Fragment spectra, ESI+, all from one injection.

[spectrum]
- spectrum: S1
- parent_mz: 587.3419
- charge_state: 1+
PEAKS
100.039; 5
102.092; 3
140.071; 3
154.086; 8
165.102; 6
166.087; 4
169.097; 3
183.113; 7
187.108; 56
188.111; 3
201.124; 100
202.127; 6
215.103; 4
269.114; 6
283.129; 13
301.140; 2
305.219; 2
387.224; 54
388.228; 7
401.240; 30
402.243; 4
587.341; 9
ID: Level 2: desmethylenylnocardamine | C26H46N6O9 | [M+H]+ | O=C1CCC(=O)N(O)CCCCCNC(=O)CCC(=O)N(O)CCCCNC(=O)CCC(=O)N(O)CCCCCN1 Stereochemistry is not determined. Belongs to Phenylpropanoids and polyketides / Macrolactams. Retention 3.3 min.

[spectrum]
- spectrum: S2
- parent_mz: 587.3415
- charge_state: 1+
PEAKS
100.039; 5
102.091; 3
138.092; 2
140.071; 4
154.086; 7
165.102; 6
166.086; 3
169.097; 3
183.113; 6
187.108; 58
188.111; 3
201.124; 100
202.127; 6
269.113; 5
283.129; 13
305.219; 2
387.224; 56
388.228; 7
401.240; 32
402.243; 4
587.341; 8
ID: Putatively desmethylenylnocardamine (C26H46N6O9, [M+H]+): O=C1CCC(=O)N(O)CCCCCNC(=O)CCC(=O)N(O)CCCCNC(=O)CCC(=O)N(O)CCCCCN1. Class: Phenylpropanoids and polyketides / Macrolactams. Retention 3.5 min.

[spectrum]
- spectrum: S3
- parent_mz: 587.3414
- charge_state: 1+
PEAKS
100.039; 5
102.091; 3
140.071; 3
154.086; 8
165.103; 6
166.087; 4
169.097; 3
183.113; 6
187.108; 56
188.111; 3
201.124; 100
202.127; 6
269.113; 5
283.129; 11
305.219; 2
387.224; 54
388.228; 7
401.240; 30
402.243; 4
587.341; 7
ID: desmethylenylnocardamine, C26H46N6O9, [M+H]+, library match (level 2). SMILES O=C1CCC(=O)N(O)CCCCCNC(=O)CCC(=O)N(O)CCCCNC(=O)CCC(=O)N(O)CCCCCN1 Isomers are not excluded. Compound class: Phenylpropanoids and polyketides / Macrolactams. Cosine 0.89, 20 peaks. Retention 3.7 min.

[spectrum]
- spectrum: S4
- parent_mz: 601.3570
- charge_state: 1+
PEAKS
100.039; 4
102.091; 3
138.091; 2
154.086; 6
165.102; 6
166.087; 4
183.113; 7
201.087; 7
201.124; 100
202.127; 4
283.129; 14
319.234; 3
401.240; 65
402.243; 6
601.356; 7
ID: Putatively deferrioxamine E (C27H48N6O9, [M+H]+): C1CCCN(O)C(=O)CCC(=O)NCCCCCN(O)C(=O)CCC(=O)NCCCCCN(O)C(=O)CCC(=O)NC1. Class: Phenylpropanoids and polyketides / Macrolactams. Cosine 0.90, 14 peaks. Retention 3.5 min.

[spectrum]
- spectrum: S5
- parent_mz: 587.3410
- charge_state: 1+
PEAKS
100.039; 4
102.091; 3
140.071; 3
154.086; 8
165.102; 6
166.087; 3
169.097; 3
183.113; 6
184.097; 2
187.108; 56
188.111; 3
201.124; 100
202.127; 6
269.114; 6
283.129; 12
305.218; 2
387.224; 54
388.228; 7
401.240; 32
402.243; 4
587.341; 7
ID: Neutral formula C26H46N6O9 ([M+H]+); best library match desmethylenylnocardamine, SMILES O=C1CCC(=O)N(O)CCCCCNC(=O)CCC(=O)N(O)CCCCNC(=O)CCC(=O)N(O)CCCCCN1. Compound class: Phenylpropanoids and polyketides / Macrolactams. Retention 3.4 min.

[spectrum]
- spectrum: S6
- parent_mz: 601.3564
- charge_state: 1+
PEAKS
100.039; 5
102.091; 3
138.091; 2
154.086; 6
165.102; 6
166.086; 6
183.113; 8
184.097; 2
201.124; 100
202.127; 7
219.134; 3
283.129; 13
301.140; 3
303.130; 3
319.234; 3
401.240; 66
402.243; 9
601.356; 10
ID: Neutral formula C27H48N6O9 ([M+H]+); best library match deferrioxamine E, SMILES O=C1CCC(=O)N(O)CCCCCNC(=O)CCC(=O)N(O)CCCCCNC(=O)CCC(=O)N(O)CCCCCN1. (Phenylpropanoids and polyketides > Macrolactams). Retention 3.2 min.

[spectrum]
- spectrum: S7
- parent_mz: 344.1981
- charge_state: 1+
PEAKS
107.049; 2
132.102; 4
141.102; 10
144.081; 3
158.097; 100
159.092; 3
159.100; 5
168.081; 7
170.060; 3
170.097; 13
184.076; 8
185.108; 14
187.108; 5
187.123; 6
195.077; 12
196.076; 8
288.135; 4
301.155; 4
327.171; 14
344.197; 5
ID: Likely formula C19H25N3O3 ([M+H]+, ion C19H26N3O3+). Likely class: Carboxylic acids and derivatives. Estimated probability 1.00. Retention 3.3 min.
Structure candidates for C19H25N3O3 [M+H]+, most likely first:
- CCC(C)C(NC(=O)C1Cc2c([nH]c3ccccc23)C(C)N1)C(=O)O (in silico), p=0.11
- CC(C)CC(NC(=O)C1Cc2c([nH]c3ccccc23)C(C)N1)C(=O)O (in silico), p=0.03
- other, p=0.86

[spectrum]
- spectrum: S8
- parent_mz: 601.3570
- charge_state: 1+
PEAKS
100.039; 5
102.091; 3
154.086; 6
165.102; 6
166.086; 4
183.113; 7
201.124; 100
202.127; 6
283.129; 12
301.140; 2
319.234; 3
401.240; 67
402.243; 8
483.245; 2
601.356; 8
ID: [M+H]+, C27H48N6O9, C1CCCCN(O)C(=O)CCC(=O)NCCCCCN(O)C(=O)CCC(=O)NCCCCCN(O)C(=O)CCC(=O)N1, deferrioxamine E [level 2]. (Macrolactams). Retention 3.3 min.

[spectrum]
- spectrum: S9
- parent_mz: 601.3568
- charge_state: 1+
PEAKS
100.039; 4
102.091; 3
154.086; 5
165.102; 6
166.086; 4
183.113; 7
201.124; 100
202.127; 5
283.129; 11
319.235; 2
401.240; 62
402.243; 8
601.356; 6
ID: Putatively deferrioxamine E (C27H48N6O9, [M+H]+): O=C1CCC(=O)N(O)CCCCCNC(=O)CCC(=O)N(O)CCCCCNC(=O)CCC(=O)N(O)CCCCCN1. (Phenylpropanoids and polyketides > Macrolactams). Retention 3.6 min.

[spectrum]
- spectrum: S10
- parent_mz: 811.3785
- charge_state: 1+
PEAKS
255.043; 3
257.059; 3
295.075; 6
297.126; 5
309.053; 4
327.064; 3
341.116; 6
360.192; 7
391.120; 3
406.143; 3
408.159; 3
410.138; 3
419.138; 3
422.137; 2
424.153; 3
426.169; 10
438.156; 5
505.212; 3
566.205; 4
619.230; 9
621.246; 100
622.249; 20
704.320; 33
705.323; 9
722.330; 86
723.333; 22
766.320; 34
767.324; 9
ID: No confident match or formula. Retention 3.7 min.

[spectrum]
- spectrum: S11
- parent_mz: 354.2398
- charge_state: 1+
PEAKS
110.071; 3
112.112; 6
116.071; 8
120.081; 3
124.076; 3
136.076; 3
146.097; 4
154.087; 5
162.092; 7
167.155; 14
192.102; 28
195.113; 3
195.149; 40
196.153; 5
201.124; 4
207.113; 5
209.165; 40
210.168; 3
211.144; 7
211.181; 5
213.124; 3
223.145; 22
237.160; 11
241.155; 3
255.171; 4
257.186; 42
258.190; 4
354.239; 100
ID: Likely formula C18H31N3O4 ([M+H]+, ion C18H32N3O4+). Likely class: Carboxylic acids and derivatives. Estimated probability 0.93. Retention 3.2 min.

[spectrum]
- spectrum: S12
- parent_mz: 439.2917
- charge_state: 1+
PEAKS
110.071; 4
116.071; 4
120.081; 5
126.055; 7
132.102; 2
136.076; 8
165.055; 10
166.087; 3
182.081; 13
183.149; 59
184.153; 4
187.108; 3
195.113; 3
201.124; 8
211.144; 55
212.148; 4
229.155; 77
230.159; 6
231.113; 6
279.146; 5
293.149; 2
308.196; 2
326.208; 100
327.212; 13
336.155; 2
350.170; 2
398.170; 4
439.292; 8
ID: Likely formula C22H38N4O5 ([M+H]+, ion C22H39N4O5+). Likely class: Polypeptides. Estimated probability 0.97. Retention 3.1 min.
Structure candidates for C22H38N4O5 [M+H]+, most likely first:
- CC(C)CC(N)C(=O)N1CCCC1C(=O)N1CCCC1C(=O)NC(CC(C)C)C(=O)O, p=0.09
- CCC(C)C(N)C(=O)N1CCCC1C(=O)N1CCCC1C(=O)NC(CC(C)C)C(=O)O (in silico), p=0.07
- CCC(C)C(NC(=O)C1CCCN1C(=O)C1CCCN1C(=O)C(N)CC(C)C)C(=O)O (in silico), p=0.04
- CCC(C)C(N)C(=O)N1CCCC1C(=O)N1CCCC1C(=O)NC(C(=O)O)C(C)CC (in silico), p=0.04
- other, p=0.76

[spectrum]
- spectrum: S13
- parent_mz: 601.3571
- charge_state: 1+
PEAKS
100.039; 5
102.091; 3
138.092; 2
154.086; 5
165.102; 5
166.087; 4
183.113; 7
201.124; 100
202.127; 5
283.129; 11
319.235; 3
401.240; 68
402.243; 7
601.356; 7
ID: Putatively deferrioxamine E (C27H48N6O9, [M+H]+): O=C1CCC(=O)N(O)CCCCCNC(=O)CCC(=O)N(O)CCCCCNC(=O)CCC(=O)N(O)CCCCCN1. (Phenylpropanoids and polyketides / Macrolactams). Retention 3.8 min.

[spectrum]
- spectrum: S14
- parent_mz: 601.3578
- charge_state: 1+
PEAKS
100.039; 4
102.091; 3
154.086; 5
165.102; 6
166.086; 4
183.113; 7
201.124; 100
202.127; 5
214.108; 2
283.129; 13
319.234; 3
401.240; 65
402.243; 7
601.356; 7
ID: [M+H]+, C27H48N6O9, C1CC(=O)N(O)CCCCCNC(=O)CCC(=O)N(O)CCCCCNC(=O)CCC(=O)N(O)CCCCCNC1=O, deferrioxamine E [level 2]. Class: Phenylpropanoids and polyketides / Macrolactams. Retention 3.4 min.

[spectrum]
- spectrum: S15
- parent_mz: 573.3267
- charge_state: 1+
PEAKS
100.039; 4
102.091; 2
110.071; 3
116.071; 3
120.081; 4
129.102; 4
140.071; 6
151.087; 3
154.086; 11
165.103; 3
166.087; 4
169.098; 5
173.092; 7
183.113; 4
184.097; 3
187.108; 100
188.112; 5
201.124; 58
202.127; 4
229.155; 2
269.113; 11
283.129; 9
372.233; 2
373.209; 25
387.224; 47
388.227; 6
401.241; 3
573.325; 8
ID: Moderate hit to 1,11,21-trihydroxy-1,6,11,16,21,26-hexazacyclohentriacontane-2,5,12,15,22,25-hexone, O=C1CCC(=O)N(O)CCCCCNC(=O)CCC(=O)N(O)CCCCNC(=O)CCC(=O)N(O)CCCCN1; C25H44N6O9 as [M+H]+. The formula is firmer than the structure. (Phenylpropanoids and polyketides / Macrolactams). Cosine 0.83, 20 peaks. Retention 3.2 min.

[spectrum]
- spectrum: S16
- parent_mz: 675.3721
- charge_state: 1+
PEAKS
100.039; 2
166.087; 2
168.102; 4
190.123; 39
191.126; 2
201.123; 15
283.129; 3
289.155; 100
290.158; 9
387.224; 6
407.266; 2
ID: Not annotated. Retention 3.7 min.

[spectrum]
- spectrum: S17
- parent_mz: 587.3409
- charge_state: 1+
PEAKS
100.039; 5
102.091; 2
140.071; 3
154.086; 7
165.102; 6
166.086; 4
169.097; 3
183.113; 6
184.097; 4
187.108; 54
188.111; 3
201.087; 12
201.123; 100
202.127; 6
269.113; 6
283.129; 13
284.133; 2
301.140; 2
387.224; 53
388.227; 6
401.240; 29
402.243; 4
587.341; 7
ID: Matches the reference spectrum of desmethylenylnocardamine. Formula C26H46N6O9, ion [M+H]+, structure O=C1CCC(=O)N(O)CCCCCNC(=O)CCC(=O)N(O)CCCCNC(=O)CCC(=O)N(O)CCCCCN1. (Phenylpropanoids and polyketides > Macrolactams). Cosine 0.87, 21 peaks. Retention 3.2 min.

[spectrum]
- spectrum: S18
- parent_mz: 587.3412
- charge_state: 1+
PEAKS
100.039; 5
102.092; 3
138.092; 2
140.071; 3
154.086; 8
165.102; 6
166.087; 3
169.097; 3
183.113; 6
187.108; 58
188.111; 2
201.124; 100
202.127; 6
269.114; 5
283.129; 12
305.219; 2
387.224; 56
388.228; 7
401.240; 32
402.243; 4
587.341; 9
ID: Level 2: desmethylenylnocardamine | C26H46N6O9 | [M+H]+ | O=C1CCC(=O)N(O)CCCCNC(=O)CCC(=O)N(O)CCCCCNC(=O)CCC(=O)N(O)CCCCCN1. (Macrolactams). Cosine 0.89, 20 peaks. Retention 3.8 min.

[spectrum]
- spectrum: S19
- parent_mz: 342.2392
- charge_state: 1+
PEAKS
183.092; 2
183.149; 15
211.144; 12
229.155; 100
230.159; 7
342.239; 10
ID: [M+H]+ of C17H31N3O4: diprotin A, CCC(C)C(N)C(=O)N1CCCC1C(=O)NC(C(=O)O)C(C)CC, or an isomer much like it. Likely class: Carboxylic acids and derivatives. Estimated probability 0.98. Retention 3.2 min.
Structure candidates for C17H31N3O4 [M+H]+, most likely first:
- diprotin A, CCC(C)C(N)C(=O)N1CCCC1C(=O)NC(C(=O)O)C(C)CC, p=0.20
- Leu-Pro-Ile, CCC(C)C(NC(=O)C1CCCN1C(=O)C(N)CC(C)C)C(=O)O, p=0.07
- Ile-Pro-Leu, CCC(C)C(N)C(=O)N1CCCC1C(=O)NC(CC(C)C)C(=O)O, p=0.06
- Leu-Pro-Leu, CC(C)CC(N)C(=O)N1CCCC1C(=O)NC(CC(C)C)C(=O)O, p=0.05
- other, p=0.62

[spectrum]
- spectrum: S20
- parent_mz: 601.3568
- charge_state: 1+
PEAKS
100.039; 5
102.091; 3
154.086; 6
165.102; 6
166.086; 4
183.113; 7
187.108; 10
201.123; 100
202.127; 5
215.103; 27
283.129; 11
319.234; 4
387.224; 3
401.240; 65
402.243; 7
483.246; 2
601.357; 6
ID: Tentative: deferrioxamine E (C27H48N6O9, [M+H]+), O=C1CCC(=O)N(O)CCCCCNC(=O)CCC(=O)N(O)CCCCCNC(=O)CCC(=O)N(O)CCCCCN1, or a close isomer. Class: Phenylpropanoids and polyketides / Macrolactams. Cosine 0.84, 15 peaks. Retention 3.5 min.

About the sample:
Organism or sample type: Streptomyces sp. CF124
Acquired on: Q Exactive
Preparation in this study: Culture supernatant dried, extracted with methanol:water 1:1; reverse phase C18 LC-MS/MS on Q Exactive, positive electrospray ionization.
Material: culture supernatant
Medium: R2A
Method: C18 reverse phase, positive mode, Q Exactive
Strain: Streptomyces sp. CF124
Extract: methanol-water (1:1)
Dataset: Populus trees 153 microbial isolates
Accession: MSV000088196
